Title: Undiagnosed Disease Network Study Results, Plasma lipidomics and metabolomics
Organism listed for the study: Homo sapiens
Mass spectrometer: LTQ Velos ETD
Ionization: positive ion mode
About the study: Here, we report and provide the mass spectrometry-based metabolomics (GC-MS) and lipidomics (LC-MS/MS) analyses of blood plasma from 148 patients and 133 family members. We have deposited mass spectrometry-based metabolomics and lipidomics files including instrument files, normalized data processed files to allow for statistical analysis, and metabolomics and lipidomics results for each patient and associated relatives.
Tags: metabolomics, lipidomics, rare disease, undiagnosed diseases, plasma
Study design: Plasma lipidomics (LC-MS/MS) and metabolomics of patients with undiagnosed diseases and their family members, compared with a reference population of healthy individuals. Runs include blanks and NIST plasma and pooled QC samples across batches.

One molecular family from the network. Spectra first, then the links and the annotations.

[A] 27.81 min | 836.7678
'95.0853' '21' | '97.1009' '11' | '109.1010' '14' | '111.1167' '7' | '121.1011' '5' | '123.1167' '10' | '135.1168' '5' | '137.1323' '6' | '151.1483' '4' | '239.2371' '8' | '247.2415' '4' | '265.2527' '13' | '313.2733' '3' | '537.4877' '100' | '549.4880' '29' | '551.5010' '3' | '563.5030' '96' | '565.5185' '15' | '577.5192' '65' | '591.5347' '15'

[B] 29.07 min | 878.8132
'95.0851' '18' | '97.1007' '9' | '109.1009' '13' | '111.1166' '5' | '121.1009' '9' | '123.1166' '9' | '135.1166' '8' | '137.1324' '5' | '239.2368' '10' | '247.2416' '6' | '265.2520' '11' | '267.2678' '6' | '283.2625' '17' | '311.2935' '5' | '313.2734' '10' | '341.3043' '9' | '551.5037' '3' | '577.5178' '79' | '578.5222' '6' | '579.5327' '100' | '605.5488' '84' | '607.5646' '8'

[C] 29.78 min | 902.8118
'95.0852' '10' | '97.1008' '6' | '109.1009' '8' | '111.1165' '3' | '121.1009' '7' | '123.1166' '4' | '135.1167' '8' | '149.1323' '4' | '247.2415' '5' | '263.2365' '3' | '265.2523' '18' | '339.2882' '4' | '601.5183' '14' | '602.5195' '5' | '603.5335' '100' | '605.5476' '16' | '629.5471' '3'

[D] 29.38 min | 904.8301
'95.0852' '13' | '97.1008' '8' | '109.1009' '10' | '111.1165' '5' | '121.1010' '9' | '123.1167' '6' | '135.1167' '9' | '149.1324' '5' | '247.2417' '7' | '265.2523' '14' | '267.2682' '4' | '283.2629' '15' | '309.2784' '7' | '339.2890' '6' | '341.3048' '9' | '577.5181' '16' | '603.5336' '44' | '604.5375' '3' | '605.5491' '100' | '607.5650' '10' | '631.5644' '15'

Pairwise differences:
D vs B: delta m/z 26.0170, +C2H2
D vs C: delta m/z 2.0184, +H2
B vs A: delta m/z 42.0453, +C3H6

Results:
D: Assigned ions: 605.5491 C39H73O4+, 603.5336 C39H71O4+, 577.5181 C37H69O4+. triacylglycerol; TG 54:2; C57H106O6; [M+NH4]+.
B: triacylglycerol; TG 52:1; C55H104O6; [M+NH4]+.
C: triacylglycerol; TG 54:3; C57H104O6; [M+NH4]+. Sum composition; the individual chains are not resolved.
A: triacylglycerol; TG 49:1; C52H98O6; [M+NH4]+.
